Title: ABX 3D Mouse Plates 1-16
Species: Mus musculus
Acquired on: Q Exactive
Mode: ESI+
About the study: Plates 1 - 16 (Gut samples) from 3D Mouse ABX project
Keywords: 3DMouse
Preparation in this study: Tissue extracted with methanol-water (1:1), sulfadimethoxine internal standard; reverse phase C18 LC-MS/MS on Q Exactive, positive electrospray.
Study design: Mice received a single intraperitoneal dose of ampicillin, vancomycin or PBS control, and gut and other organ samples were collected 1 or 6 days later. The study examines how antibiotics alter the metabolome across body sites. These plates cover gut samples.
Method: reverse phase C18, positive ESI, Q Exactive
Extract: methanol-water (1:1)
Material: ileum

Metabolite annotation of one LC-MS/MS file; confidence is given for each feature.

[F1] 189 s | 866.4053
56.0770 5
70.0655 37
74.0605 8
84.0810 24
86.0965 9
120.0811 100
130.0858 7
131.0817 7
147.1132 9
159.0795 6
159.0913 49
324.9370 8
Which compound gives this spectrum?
Ion formula C41H56N9O12+; adduct and structure open. Likely class: Polypeptides.
Fragment ions: 159.0913 C10H11N2+ | 147.1132 C6H15N2O2+ | 131.0817 C5H11N2O2+ | 130.0858 C6H12NO2+ | 120.0811 C8H10N+ | 86.0965 C5H12N+ | 84.0810 C5H10N+ | 74.0605 C3H8NO+ | 70.0655 C4H8N+

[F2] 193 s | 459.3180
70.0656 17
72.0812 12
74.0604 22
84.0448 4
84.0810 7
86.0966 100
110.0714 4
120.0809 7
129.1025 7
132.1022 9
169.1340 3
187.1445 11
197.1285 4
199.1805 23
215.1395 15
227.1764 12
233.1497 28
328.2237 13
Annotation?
C22H43N4O6+; most likely C22H42N4O6 as [M+H]+. No structure assigned. Likely class: Polypeptides.
Fragment ions: 328.2237 C16H30N3O4+ | 233.1497 C10H21N2O4+ | 227.1764 C12H23N2O2+ | 215.1395 C10H19N2O3+ | 199.1805 C11H23N2O+ | 187.1445 C9H19N2O2+ | 132.1022 C6H14NO2+ | 129.1025 C6H13N2O+ | 120.0809 C8H10N+ | 86.0966 C5H12N+ | 84.0810 C5H10N+ | 74.0604 C3H8NO+ | 72.0812 C4H10N+ | 70.0656 C4H8N+

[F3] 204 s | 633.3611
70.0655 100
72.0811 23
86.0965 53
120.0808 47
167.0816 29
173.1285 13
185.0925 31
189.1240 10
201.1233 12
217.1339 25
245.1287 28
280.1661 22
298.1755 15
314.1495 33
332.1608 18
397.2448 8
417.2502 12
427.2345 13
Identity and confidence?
C31H49N6O8+; most likely C31H48N6O8 as [M+H]+. No structure assigned. Likely class: Polypeptides.
Fragment ions: 397.2448 C19H33N4O5+ | 332.1608 C17H22N3O4+ | 314.1495 C17H20N3O3+ | 280.1661 C14H22N3O3+ | 245.1287 C14H17N2O2+ | 217.1339 C13H17N2O+ | 201.1233 C9H17N2O3+ | 189.1240 C8H17N2O3+ | 185.0925 C8H13N2O3+ | 173.1285 C8H17N2O2+ | 167.0816 C8H11N2O2+ | 120.0808 C8H10N+ | 86.0965 C5H12N+ | 72.0811 C4H10N+ | 70.0655 C4H8N+
Chance of each structure for C31H48N6O8 [M+H]+: CC(C)CC(NC(=O)C(CO)NC(=O)C1CCCN1C(=O)C(N)Cc1ccccc1)C(=O)NC(C(=O)NC(C)C(=O)O)C(C)C (in silico) (0.10) | other (0.90)

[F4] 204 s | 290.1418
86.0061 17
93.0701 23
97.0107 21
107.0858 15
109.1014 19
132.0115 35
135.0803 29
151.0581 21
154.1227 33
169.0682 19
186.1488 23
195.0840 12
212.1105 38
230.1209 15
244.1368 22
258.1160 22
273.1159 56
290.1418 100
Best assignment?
C13H24NO4S+; most likely C13H23NO4S as [M+H]+. No structure assigned. Likely class: Carboxylic acids and derivatives.
Fragment ions: 290.1418 C13H24NO4S+ (precursor) | 273.1159 C13H21O4S+ | 258.1160 C12H20NO3S+ | 244.1368 C12H22NO2S+ | 230.1209 C11H20NO2S+ | 212.1105 C11H18NOS+ | 195.0840 C11H15OS+ | 186.1488 C10H20NO2+ | 169.0682 C9H13OS+ | 154.1227 C9H16NO+ | 151.0581 C9H11S+ | 135.0803 C9H11O+ | 132.0115 C4H6NO2S+ | 109.1014 C8H13+ | 107.0858 C8H11+ | 97.0107 C5H5S+ | 93.0701 C7H9+ | 86.0061 C3H4NS+
Chance of each structure for C13H23NO4S [M+H]+: COC(=O)CCCCCCCC1NC(C(=O)O)CS1 (in silico) (0.19) | other (0.81)

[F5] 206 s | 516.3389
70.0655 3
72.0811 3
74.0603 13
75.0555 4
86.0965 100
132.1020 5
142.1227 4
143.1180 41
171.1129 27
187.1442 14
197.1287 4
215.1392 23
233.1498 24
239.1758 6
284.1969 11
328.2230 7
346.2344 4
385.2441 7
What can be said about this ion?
C24H46N5O7+; most likely C24H45N5O7 as [M+H]+. No structure assigned. Likely class: Carboxylic acids and derivatives.
Fragment ions: 385.2441 C18H33N4O5+ | 328.2230 C16H30N3O4+ | 284.1969 C14H26N3O3+ | 239.1758 C13H23N2O2+ | 233.1498 C10H21N2O4+ | 215.1392 C10H19N2O3+ | 197.1287 C10H17N2O2+ | 187.1442 C9H19N2O2+ | 171.1129 C8H15N2O2+ | 143.1180 C7H15N2O+ | 142.1227 C8H16NO+ | 132.1020 C6H14NO2+ | 86.0965 C5H12N+ | 74.0603 C3H8NO+

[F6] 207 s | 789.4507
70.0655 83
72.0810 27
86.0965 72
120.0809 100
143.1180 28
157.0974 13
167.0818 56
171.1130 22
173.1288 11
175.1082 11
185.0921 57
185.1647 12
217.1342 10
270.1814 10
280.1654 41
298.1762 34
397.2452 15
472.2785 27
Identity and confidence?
C38H61N8O10+; most likely C38H60N8O10 as [M+H]+. No structure assigned. Likely class: Polypeptides.
Fragment ions: 298.1762 C14H24N3O4+ | 280.1654 C14H22N3O3+ | 270.1814 C13H24N3O3+ | 217.1342 C13H17N2O+ | 185.1647 C10H21N2O+ | 185.0921 C8H13N2O3+ | 175.1082 C7H15N2O3+ | 173.1288 C8H17N2O2+ | 171.1130 C8H15N2O2+ | 167.0818 C8H11N2O2+ | 157.0974 C7H13N2O2+ | 143.1180 C7H15N2O+ | 120.0809 C8H10N+ | 86.0965 C5H12N+ | 72.0810 C4H10N+ | 70.0655 C4H8N+

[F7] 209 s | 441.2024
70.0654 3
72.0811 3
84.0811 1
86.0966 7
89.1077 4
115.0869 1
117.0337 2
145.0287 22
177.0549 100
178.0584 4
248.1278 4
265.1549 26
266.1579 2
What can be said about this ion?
C24H28N2O6, [M+H]+: Diferuloyl putrescine or an isomer (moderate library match). COc1cc(C=CC(=O)NCCCCNC(=O)C=Cc2ccc(O)c(OC)c2)ccc1O. Class: Benzenoids / Phenols.
Fragment ions: 265.1549 C14H21N2O3+ | 248.1278 C14H18NO3+ | 177.0549 C10H9O3+ | 145.0287 C9H5O2+ | 117.0337 C8H5O+ | 115.0869 C5H11N2O+

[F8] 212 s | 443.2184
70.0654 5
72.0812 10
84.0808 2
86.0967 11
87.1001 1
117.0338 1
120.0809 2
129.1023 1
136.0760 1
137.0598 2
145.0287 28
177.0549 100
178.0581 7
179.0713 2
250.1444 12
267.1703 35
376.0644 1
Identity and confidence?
Ion formula C24H31N2O6+; adduct and structure open. Likely class: Cinnamic acids and derivatives.
Fragment ions: 267.1703 C14H23N2O3+ | 250.1444 C14H20NO3+ | 177.0549 C10H9O3+ | 145.0287 C9H5O2+ | 86.0967 C5H12N+ | 72.0812 C4H10N+ | 70.0654 C4H8N+

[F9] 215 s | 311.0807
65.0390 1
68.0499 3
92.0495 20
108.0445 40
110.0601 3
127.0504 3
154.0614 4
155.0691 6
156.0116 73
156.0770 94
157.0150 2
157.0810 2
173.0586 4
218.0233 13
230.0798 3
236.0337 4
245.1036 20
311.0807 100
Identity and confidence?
[M+H]+ of Sulfadimethoxine (C12H14N4O4S); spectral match. COc1cc(NS(=O)(=O)c2ccc(N)cc2)nc(OC)n1 Ambiguous: Sulfadoxine (COc1ncnc(NS(=O)(=O)c2ccc(N)cc2)c1OC) fits too. Class: Benzene and substituted derivatives.
Fragment ions: 311.0807 C12H15N4O4S+ (precursor) | 245.1036 C12H13N4O2+ | 218.0233 C6H8N3O4S+ | 156.0770 C6H10N3O2+ | 156.0116 C6H6NO2S+ | 154.0614 C6H8N3O2+ | 127.0504 C5H7N2O2+ | 110.0601 C6H8NO+ | 108.0445 C6H6NO+ | 92.0495 C6H6N+ | 65.0390 C5H5+

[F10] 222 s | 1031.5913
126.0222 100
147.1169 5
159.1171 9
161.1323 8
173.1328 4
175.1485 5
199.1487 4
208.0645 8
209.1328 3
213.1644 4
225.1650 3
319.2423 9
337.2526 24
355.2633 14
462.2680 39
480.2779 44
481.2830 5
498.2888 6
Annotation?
Ion formula C52H91N2O14S2+; adduct and structure open. Likely class: Steroids and steroid derivatives.
Fragment ions: 498.2888 C26H44NO6S+ | 462.2680 C26H40NO4S+ | 355.2633 C24H35O2+ | 208.0645 C7H14NO4S+ | 199.1487 C15H19+ | 175.1485 C13H19+ | 173.1328 C13H17+ | 161.1323 C12H17+ | 159.1171 C12H15+ | 147.1169 C11H15+ | 126.0222 C2H8NO3S+
Chance of each structure for C26H45NO7S [2M+H]+: taurohyocholic acid, CC(CCC(=O)NCCS(=O)(=O)O)C1CCC2C3C(O)C(O)C4CC(O)CCC4(C)C3CCC12C (0.30) | other (0.70)

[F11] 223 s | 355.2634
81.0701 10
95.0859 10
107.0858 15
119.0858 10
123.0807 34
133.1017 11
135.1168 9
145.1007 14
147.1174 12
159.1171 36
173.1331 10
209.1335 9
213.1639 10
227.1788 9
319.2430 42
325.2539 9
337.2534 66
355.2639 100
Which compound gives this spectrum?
Ion formula C24H35O2+; adduct and structure open.
Fragment ions: 355.2639 C24H35O2+ (precursor) | 337.2534 C24H33O+ | 325.2539 C23H33O+ | 319.2430 C24H31+ | 227.1788 C17H23+ | 213.1639 C16H21+ | 209.1335 C16H17+ | 173.1331 C13H17+ | 159.1171 C12H15+ | 147.1174 C11H15+ | 145.1007 C11H13+ | 135.1168 C10H15+ | 133.1017 C10H13+ | 123.0807 C8H11O+ | 119.0858 C9H11+ | 107.0858 C8H11+ | 95.0859 C7H11+ | 81.0701 C6H9+

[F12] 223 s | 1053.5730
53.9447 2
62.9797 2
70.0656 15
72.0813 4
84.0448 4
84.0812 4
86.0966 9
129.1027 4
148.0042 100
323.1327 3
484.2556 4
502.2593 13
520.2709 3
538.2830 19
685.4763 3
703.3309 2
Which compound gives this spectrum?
Ion formula C52H90N2NaO14S2+; adduct and structure open. Likely class: Steroids and steroid derivatives.
Fragment ions: 148.0042 C2H7NNaO3S+ | 86.0966 C5H12N+ | 84.0812 C5H10N+ | 72.0813 C4H10N+ | 70.0656 C4H8N+
Chance of each structure for C26H45NO7S [2M+Na]+: taurohyocholic acid, CC(CCC(=O)NCCS(=O)(=O)O)C1CCC2C3C(O)C(O)C4CC(O)CCC4(C)C3CCC12C (0.13) | Taurocholic acid, CC(CCC(=O)NCCS(=O)(=O)O)C1CCC2C3C(O)CC4CC(O)CCC4(C)C3CC(O)C12C (0.07) | other (0.80)
